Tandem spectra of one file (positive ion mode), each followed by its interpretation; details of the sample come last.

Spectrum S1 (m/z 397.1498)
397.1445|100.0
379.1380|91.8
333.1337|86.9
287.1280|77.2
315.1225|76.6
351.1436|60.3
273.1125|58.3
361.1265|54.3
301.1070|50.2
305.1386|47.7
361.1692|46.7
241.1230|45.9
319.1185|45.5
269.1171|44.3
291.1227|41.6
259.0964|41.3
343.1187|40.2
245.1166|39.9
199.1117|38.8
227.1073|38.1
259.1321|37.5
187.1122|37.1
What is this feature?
Unknown. RT 293 s.

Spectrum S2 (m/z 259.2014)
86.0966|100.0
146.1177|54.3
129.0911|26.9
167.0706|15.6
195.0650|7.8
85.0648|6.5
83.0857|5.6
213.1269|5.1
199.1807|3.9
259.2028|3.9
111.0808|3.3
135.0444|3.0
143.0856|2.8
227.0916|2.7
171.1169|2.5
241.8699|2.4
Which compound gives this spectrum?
C13H27N2O3+; most likely C13H26N2O3 as [M+H]+. No structure assigned. Class: Carboxylic acids and derivatives. RT 298 s.
Assigned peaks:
  m/z 259.2028 precursor
  m/z 146.1177 C7H16NO2+
  m/z 129.0911 C7H13O2+
  m/z 86.0966 C5H12N+
  m/z 85.0648 C5H9O+
  m/z 83.0857 C6H11+

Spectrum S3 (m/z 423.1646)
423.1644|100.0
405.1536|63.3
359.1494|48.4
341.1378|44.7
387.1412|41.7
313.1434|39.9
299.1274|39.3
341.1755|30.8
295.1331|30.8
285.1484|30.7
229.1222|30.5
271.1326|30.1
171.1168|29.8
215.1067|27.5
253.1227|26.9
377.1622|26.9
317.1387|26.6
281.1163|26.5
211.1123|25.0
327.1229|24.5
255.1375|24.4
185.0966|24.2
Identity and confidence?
C21H27O9+; most likely C21H26O9 as [M+H]+. No structure assigned. Class: Prenol lipids. RT 320 s.
Assigned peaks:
  m/z 423.1644 precursor
  m/z 405.1536 C21H25O8+ loss of H2O
  m/z 359.1494 C20H23O6+ loss of CH2O2 + H2O
  m/z 341.1378 C20H21O5+ loss of CH6O4
  m/z 327.1229 C19H19O5+ loss of C2H8O4
  m/z 317.1387 C18H21O5+
  m/z 313.1434 C19H21O4+
  m/z 299.1274 C18H19O4+
  m/z 295.1331 C19H19O3+
  m/z 285.1484 C18H21O3+
  m/z 281.1163 C18H17O3+
  m/z 271.1326 C17H19O3+
  m/z 255.1375 C17H19O2+
  m/z 253.1227 C17H17O2+
  m/z 229.1222 C15H17O2+
  m/z 215.1067 C14H15O2+
  m/z 211.1123 C15H15O+
  m/z 185.0966 C13H13O+
  m/z 171.1168 C13H15+

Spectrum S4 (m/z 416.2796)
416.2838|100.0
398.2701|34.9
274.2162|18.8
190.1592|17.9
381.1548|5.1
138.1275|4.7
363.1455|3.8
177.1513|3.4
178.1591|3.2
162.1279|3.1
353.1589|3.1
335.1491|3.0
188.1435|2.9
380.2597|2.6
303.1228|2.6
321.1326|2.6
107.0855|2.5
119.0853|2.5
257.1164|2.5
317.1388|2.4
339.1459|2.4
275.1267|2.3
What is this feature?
No annotation. RT 324 s.

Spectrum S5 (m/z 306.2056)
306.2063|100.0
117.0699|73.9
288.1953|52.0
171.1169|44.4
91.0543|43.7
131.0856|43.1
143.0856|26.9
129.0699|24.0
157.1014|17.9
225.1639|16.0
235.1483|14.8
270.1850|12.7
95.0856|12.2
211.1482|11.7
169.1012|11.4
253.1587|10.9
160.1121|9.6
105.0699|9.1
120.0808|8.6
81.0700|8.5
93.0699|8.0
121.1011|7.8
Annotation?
Ion formula probably C18H28NO3+. RT 325 s.
Assigned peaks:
  m/z 306.2063 precursor
  m/z 288.1953 C18H26NO2+ loss of H2O
  m/z 270.1850 C18H24NO+ loss of 2 H2O
  m/z 253.1587 C18H21O+ loss of 2 H2O + NH3
  m/z 235.1483 C18H19+ loss of H9NO3
  m/z 225.1639 C17H21+ loss of CH7NO3
  m/z 211.1482 C16H19+ loss of C2H9NO3
  m/z 171.1169 C13H15+
  m/z 160.1121 C11H14N+
  m/z 157.1014 C12H13+
  m/z 143.0856 C11H11+
  m/z 131.0856 C10H11+
  m/z 129.0699 C10H9+
  m/z 121.1011 C9H13+
  m/z 120.0808 C8H10N+
  m/z 117.0699 C9H9+
  m/z 105.0699 C8H9+
  m/z 95.0856 C7H11+
  m/z 93.0699 C7H9+
  m/z 91.0543 C7H7+
  m/z 81.0700 C6H9+

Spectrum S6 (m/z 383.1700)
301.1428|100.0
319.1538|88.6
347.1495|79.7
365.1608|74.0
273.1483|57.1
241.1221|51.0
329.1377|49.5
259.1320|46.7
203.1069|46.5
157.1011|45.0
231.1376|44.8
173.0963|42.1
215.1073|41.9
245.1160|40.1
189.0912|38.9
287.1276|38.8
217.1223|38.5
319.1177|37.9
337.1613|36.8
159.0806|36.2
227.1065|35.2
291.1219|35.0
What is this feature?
No confident match or formula. RT 329 s.

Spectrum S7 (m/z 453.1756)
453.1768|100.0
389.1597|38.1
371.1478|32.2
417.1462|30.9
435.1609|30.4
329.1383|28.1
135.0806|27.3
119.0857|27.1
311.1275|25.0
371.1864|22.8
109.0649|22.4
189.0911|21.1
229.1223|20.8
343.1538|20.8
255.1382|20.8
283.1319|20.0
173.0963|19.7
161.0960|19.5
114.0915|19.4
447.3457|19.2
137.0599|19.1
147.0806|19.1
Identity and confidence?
C22H29O10+; most likely C22H28O10 as [M+H]+. No structure assigned. RT 335 s.
Assigned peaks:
  m/z 453.1768 precursor
  m/z 389.1597 C21H25O7+ loss of CH2O2 + H2O
  m/z 371.1478 C21H23O6+ loss of CH6O4
  m/z 343.1538 C20H23O5+
  m/z 329.1383 C19H21O5+
  m/z 311.1275 C19H19O4+
  m/z 283.1319 C18H19O3+
  m/z 255.1382 C17H19O2+
  m/z 229.1223 C15H17O2+
  m/z 189.0911 C12H13O2+
  m/z 173.0963 C12H13O+
  m/z 161.0960 C11H13O+
  m/z 147.0806 C10H11O+
  m/z 137.0599 C8H9O2+
  m/z 135.0806 C9H11O+
  m/z 119.0857 C9H11+
  m/z 109.0649 C7H9O+

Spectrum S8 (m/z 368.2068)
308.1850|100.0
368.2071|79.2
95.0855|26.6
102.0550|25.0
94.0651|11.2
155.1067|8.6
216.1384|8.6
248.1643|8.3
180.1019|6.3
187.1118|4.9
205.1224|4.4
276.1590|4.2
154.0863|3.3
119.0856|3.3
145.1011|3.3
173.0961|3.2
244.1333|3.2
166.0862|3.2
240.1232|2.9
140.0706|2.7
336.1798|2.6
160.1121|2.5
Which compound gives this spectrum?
C19H30NO6+; most likely C19H29NO6 as [M+H]+. No structure assigned. RT 345 s.
Assigned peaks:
  m/z 368.2071 precursor
  m/z 308.1850 C17H26NO4+ loss of C2H4O2
  m/z 276.1590 C16H22NO3+ loss of C3H8O3
  m/z 248.1643 C15H22NO2+
  m/z 216.1384 C14H18NO+
  m/z 205.1224 C13H17O2+
  m/z 187.1118 C13H15O+
  m/z 180.1019 C10H14NO2+
  m/z 155.1067 C9H15O2+
  m/z 102.0550 C4H8NO2+
  m/z 95.0855 C7H11+
  m/z 94.0651 C6H8N+

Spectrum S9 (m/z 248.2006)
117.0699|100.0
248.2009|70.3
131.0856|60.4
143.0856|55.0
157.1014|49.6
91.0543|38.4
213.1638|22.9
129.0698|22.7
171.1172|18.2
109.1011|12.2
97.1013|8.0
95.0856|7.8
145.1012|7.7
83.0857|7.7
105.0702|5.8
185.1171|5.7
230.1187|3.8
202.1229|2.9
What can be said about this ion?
The ion is C16H26NO+. RT 351 s.
Assigned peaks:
  m/z 248.2009 precursor
  m/z 213.1638 C16H21+ loss of H2O + NH3
  m/z 171.1172 C13H15+ loss of C3H11NO
  m/z 131.0856 C10H11+
  m/z 129.0698 C10H9+
  m/z 117.0699 C9H9+
  m/z 109.1011 C8H13+
  m/z 105.0702 C8H9+
  m/z 97.1013 C7H13+
  m/z 95.0856 C7H11+
  m/z 91.0543 C7H7+
  m/z 83.0857 C6H11+

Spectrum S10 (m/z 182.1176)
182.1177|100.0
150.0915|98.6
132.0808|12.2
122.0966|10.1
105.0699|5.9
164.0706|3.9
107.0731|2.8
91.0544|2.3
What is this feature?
The ion is C10H16NO2+. Class: Pyridines and derivatives. RT 355 s.
Assigned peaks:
  m/z 182.1177 precursor
  m/z 150.0915 C9H12NO+ loss of CH4O
  m/z 132.0808 C9H10N+ loss of CH6O2
  m/z 122.0966 C8H12N+ loss of C2H4O2
  m/z 105.0699 C8H9+ loss of C2H7NO2

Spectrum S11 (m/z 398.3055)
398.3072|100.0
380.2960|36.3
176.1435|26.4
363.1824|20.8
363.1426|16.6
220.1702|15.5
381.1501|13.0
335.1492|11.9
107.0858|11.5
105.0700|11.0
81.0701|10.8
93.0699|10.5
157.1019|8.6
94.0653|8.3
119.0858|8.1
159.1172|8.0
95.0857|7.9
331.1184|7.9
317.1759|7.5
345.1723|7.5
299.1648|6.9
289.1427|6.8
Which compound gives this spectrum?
The ion is C26H40NO2+. RT 362 s.
Assigned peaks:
  m/z 398.3072 precursor
  m/z 380.2960 C26H38NO+ loss of H2O
  m/z 220.1702 C14H22NO+
  m/z 176.1435 C12H18N+
  m/z 159.1172 C12H15+
  m/z 157.1019 C12H13+
  m/z 119.0858 C9H11+
  m/z 107.0858 C8H11+
  m/z 105.0700 C8H9+
  m/z 95.0857 C7H11+
  m/z 94.0653 C6H8N+
  m/z 93.0699 C7H9+
  m/z 81.0701 C6H9+

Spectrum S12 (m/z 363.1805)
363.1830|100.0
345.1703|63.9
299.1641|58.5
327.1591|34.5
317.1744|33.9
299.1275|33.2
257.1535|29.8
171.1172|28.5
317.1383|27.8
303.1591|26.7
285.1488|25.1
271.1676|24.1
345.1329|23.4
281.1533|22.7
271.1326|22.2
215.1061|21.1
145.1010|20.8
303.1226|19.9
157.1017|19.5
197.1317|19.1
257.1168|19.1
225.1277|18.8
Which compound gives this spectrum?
No confident match or formula. RT 381 s.

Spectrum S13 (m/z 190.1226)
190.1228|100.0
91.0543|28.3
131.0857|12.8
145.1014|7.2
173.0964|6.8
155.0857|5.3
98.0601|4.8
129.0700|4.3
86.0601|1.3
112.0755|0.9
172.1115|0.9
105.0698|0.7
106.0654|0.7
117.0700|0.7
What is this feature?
C12H16NO+; most likely C12H15NO as [M+H]+. No structure assigned. RT 386 s.
Assigned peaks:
  m/z 190.1228 precursor
  m/z 173.0964 C12H13O+ loss of NH3
  m/z 155.0857 C12H11+ loss of H2O + NH3
  m/z 131.0857 C10H11+ loss of C2H5NO
  m/z 129.0700 C10H9+ loss of C2H7NO
  m/z 98.0601 C5H8NO+ loss of C7H8
  m/z 91.0543 C7H7+ loss of C5H9NO
  m/z 86.0601 C4H8NO+

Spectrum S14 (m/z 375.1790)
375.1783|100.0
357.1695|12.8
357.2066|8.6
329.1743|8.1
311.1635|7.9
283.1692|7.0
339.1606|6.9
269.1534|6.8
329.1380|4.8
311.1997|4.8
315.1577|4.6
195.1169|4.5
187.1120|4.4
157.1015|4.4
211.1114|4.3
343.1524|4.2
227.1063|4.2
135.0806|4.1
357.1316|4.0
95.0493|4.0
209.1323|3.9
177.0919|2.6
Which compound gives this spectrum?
The ion is C21H27O6+. RT 416 s.
Assigned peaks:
  m/z 375.1783 precursor
  m/z 357.1695 C21H25O5+ loss of H2O
  m/z 339.1606 C21H23O4+ loss of 2 H2O
  m/z 329.1743 C20H25O4+ loss of CH2O2
  m/z 329.1380 C19H21O5+ loss of C2H6O
  m/z 311.1635 C20H23O3+ loss of CH2O2 + H2O
  m/z 283.1692 C19H23O2+ loss of C2H4O4
  m/z 269.1534 C18H21O2+
  m/z 227.1063 C15H15O2+
  m/z 211.1114 C15H15O+
  m/z 209.1323 C16H17+
  m/z 195.1169 C15H15+
  m/z 187.1120 C13H15O+
  m/z 177.0919 C11H13O2+
  m/z 157.1015 C12H13+
  m/z 135.0806 C9H11O+
  m/z 95.0493 C6H7O+

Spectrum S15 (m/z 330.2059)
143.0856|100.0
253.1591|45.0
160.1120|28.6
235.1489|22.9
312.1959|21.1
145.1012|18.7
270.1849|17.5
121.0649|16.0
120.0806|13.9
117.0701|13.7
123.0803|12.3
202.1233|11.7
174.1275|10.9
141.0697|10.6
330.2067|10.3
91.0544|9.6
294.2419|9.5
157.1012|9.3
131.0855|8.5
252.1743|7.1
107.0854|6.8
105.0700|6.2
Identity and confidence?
The ion is C20H28NO3+. RT 429 s.
Assigned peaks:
  m/z 330.2067 precursor
  m/z 312.1959 C20H26NO2+ loss of H2O
  m/z 270.1849 C18H24NO+ loss of C2H4O2
  m/z 253.1591 C18H21O+ loss of C2H7NO2
  m/z 252.1743 C18H22N+ loss of C2H6O3
  m/z 235.1489 C18H19+ loss of C2H9NO3
  m/z 202.1233 C13H16NO+
  m/z 174.1275 C12H16N+
  m/z 160.1120 C11H14N+
  m/z 157.1012 C12H13+
  m/z 143.0856 C11H11+
  m/z 141.0697 C11H9+
  m/z 131.0855 C10H11+
  m/z 123.0803 C8H11O+
  m/z 121.0649 C8H9O+
  m/z 120.0806 C8H10N+
  m/z 117.0701 C9H9+
  m/z 107.0854 C8H11+
  m/z 105.0700 C8H9+
  m/z 91.0544 C7H7+

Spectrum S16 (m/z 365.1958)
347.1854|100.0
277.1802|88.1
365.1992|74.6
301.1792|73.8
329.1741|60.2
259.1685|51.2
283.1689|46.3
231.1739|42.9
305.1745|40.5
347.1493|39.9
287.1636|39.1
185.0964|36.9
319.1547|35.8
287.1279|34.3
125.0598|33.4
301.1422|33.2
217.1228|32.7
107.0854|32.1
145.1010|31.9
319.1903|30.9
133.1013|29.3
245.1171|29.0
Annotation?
Unassigned. RT 458 s.

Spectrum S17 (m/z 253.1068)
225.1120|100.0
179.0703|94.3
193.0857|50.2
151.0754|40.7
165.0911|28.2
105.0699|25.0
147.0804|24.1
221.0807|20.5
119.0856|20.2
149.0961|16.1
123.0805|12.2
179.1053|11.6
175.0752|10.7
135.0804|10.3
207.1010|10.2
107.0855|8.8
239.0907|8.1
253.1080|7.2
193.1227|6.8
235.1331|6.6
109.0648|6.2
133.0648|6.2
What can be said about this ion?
The ion is C13H17O5+. RT 485 s.
Assigned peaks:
  m/z 253.1080 precursor
  m/z 239.0907 C12H15O5+ loss of CH2
  m/z 225.1120 C12H17O4+ loss of CO
  m/z 221.0807 C12H13O4+ loss of CH4O
  m/z 207.1010 C12H15O3+ loss of CH2O2
  m/z 193.0857 C11H13O3+ loss of C2H4O2
  m/z 179.0703 C10H11O3+ loss of C3H6O2
  m/z 175.0752 C11H11O2+ loss of C2H6O3
  m/z 165.0911 C10H13O2+ loss of C3H4O3
  m/z 151.0754 C9H11O2+
  m/z 149.0961 C10H13O+
  m/z 147.0804 C10H11O+
  m/z 135.0804 C9H11O+
  m/z 133.0648 C9H9O+
  m/z 123.0805 C8H11O+
  m/z 119.0856 C9H11+
  m/z 109.0648 C7H9O+
  m/z 107.0855 C8H11+
  m/z 105.0699 C8H9+

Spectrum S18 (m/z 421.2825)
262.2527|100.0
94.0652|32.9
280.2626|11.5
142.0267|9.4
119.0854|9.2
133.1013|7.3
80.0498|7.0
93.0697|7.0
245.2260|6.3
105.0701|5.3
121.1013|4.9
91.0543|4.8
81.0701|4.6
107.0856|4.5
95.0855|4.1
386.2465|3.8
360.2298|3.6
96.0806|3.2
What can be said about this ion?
C20H42N2O5P+; most likely C20H41N2O5P as [M+H]+. No structure assigned. Class: Organic phosphoric acids and derivatives. RT 522 s.
Assigned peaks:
  m/z 280.2626 C18H34NO+
  m/z 262.2527 C18H32N+
  m/z 245.2260 C18H29+
  m/z 142.0267 C2H9NO4P+
  m/z 133.1013 C10H13+
  m/z 121.1013 C9H13+
  m/z 119.0854 C9H11+
  m/z 107.0856 C8H11+
  m/z 105.0701 C8H9+
  m/z 95.0855 C7H11+
  m/z 94.0652 C6H8N+
  m/z 93.0697 C7H9+
  m/z 91.0543 C7H7+
  m/z 81.0701 C6H9+
  m/z 80.0498 C5H6N+
Ranked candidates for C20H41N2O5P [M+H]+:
  CCCCCCCCCC=CCCC=CC(O)C(N)COP(=O)(O)OCCN (in silico) 0.16
  other 0.84

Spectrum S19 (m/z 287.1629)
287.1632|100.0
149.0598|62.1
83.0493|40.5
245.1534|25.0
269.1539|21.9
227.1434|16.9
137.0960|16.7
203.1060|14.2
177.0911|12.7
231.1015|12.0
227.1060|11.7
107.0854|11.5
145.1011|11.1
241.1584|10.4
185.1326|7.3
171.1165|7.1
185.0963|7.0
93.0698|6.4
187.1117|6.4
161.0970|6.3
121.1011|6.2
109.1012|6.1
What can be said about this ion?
The ion is C18H23O3+. RT 550 s.
Assigned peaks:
  m/z 287.1632 precursor
  m/z 269.1539 C18H21O2+ loss of H2O
  m/z 245.1534 C16H21O2+ loss of C2H2O
  m/z 241.1584 C17H21O+ loss of CH2O2
  m/z 231.1015 C14H15O3+ loss of C4H8
  m/z 227.1434 C16H19O+ loss of C2H4O2
  m/z 227.1060 C15H15O2+ loss of C3H8O
  m/z 203.1060 C13H15O2+ loss of C5H8O
  m/z 187.1117 C13H15O+
  m/z 185.1326 C14H17+
  m/z 185.0963 C13H13O+
  m/z 177.0911 C11H13O2+
  m/z 171.1165 C13H15+
  m/z 161.0970 C11H13O+
  m/z 149.0598 C9H9O2+
  m/z 137.0960 C9H13O+
  m/z 121.1011 C9H13+
  m/z 109.1012 C8H13+
  m/z 107.0854 C8H11+
  m/z 93.0698 C7H9+
  m/z 83.0493 C5H7O+

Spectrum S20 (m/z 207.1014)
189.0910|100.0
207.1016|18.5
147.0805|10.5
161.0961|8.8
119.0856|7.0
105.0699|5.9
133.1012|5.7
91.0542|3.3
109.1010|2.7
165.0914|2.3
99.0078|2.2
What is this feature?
C12H15O3+; most likely C12H14O3 as [M+H]+. No structure assigned. RT 563 s.
Assigned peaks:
  m/z 207.1016 precursor
  m/z 189.0910 C12H13O2+ loss of H2O
  m/z 161.0961 C11H13O+ loss of CH2O2
  m/z 147.0805 C10H11O+ loss of C2H4O2
  m/z 133.1012 C10H13+ loss of C2H2O3
  m/z 119.0856 C9H11+ loss of C3H4O3
  m/z 105.0699 C8H9+

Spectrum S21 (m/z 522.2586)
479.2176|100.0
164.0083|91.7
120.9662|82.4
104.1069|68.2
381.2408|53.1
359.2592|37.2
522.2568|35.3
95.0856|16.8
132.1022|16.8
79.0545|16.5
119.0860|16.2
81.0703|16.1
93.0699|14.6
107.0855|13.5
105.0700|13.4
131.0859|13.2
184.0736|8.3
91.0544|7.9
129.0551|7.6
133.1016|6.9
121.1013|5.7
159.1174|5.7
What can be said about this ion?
The ion is C25H42NNaO7P+. Class: Glycerophospholipids. RT 580 s.
Assigned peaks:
  m/z 522.2568 precursor
  m/z 479.2176 C23H37NaO7P+ loss of C2H5N
  m/z 359.2592 C23H35O3+
  m/z 164.0083 C2H8NNaO4P+
  m/z 159.1174 C12H15+
  m/z 133.1016 C10H13+
  m/z 132.1022 C6H14NO2+
  m/z 131.0859 C10H11+
  m/z 129.0551 C6H9O3+
  m/z 121.1013 C9H13+
  m/z 119.0860 C9H11+
  m/z 107.0855 C8H11+
  m/z 105.0700 C8H9+
  m/z 104.1069 C5H14NO+
  m/z 95.0856 C7H11+
  m/z 93.0699 C7H9+
  m/z 91.0544 C7H7+
  m/z 81.0703 C6H9+
  m/z 79.0545 C6H7+

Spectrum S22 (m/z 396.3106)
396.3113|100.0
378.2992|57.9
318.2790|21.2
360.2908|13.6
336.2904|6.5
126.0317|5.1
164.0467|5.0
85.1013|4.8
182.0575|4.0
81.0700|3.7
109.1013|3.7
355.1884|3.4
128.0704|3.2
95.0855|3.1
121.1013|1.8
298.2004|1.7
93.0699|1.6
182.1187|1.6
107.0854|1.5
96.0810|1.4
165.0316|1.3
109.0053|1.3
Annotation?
The ion is C23H42NO4+. RT 582 s.
Assigned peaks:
  m/z 396.3113 precursor
  m/z 378.2992 C23H40NO3+ loss of H2O
  m/z 360.2908 C23H38NO2+ loss of 2 H2O
  m/z 336.2904 C21H38NO2+ loss of C2H4O2
  m/z 318.2790 C21H36NO+ loss of C2H6O3
  m/z 128.0704 C6H10NO2+
  m/z 109.1013 C8H13+
  m/z 95.0855 C7H11+
  m/z 85.1013 C6H13+
  m/z 81.0700 C6H9+

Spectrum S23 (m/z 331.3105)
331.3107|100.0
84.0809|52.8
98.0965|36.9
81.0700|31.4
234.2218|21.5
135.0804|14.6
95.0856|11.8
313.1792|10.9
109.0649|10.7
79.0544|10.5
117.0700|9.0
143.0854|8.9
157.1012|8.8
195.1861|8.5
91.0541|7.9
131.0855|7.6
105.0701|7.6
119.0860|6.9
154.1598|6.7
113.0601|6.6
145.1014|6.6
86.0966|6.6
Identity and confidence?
The ion is C22H39N2+. RT 587 s.
Assigned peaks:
  m/z 331.3107 precursor
  m/z 234.2218 C16H28N+ loss of C6H11N
  m/z 195.1861 C12H23N2+
  m/z 157.1012 C12H13+
  m/z 154.1598 C10H20N+
  m/z 143.0854 C11H11+
  m/z 131.0855 C10H11+
  m/z 119.0860 C9H11+
  m/z 117.0700 C9H9+
  m/z 105.0701 C8H9+
  m/z 98.0965 C6H12N+
  m/z 95.0856 C7H11+
  m/z 91.0541 C7H7+
  m/z 86.0966 C5H12N+
  m/z 84.0809 C5H10N+
  m/z 81.0700 C6H9+
  m/z 79.0544 C6H7+

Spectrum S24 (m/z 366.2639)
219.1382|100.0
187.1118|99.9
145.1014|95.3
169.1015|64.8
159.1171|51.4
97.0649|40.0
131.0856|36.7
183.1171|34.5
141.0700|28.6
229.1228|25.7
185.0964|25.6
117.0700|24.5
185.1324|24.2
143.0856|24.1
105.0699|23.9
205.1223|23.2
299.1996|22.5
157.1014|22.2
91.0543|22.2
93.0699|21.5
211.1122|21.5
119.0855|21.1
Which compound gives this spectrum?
The ion is C21H36NO4+. RT 603 s.
Assigned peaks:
  m/z 299.1996 C20H27O2+ loss of CH9NO2
  m/z 219.1382 C14H19O2+
  m/z 205.1223 C13H17O2+
  m/z 187.1118 C13H15O+
  m/z 185.1324 C14H17+
  m/z 185.0964 C13H13O+
  m/z 183.1171 C14H15+
  m/z 169.1015 C13H13+
  m/z 159.1171 C12H15+
  m/z 157.1014 C12H13+
  m/z 143.0856 C11H11+
  m/z 141.0700 C11H9+
  m/z 131.0856 C10H11+
  m/z 119.0855 C9H11+
  m/z 117.0700 C9H9+
  m/z 105.0699 C8H9+
  m/z 97.0649 C6H9O+
  m/z 93.0699 C7H9+
  m/z 91.0543 C7H7+

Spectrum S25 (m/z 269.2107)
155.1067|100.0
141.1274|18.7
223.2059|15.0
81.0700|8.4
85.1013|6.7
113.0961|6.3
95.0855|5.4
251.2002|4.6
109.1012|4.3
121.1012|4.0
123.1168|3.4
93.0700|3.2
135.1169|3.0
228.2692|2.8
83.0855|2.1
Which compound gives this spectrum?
The ion is C16H29O3+. RT 609 s.
Assigned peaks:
  m/z 251.2002 C16H27O2+ loss of H2O
  m/z 223.2059 C15H27O+ loss of CH2O2
  m/z 155.1067 C9H15O2+
  m/z 141.1274 C9H17O+
  m/z 113.0961 C7H13O+
  m/z 109.1012 C8H13+
  m/z 95.0855 C7H11+
  m/z 85.1013 C6H13+
  m/z 81.0700 C6H9+

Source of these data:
Source given for the study: environmental samples
MS platform: Q Exactive
Sample: extract: PPL solid-phase extraction, methanol elution; material: seawater dissolved organic matter; method: C18 reverse phase, positive ESI, Q Exactive; latitude and longitude as deposited: 34.85 N, 121.56 W
Title: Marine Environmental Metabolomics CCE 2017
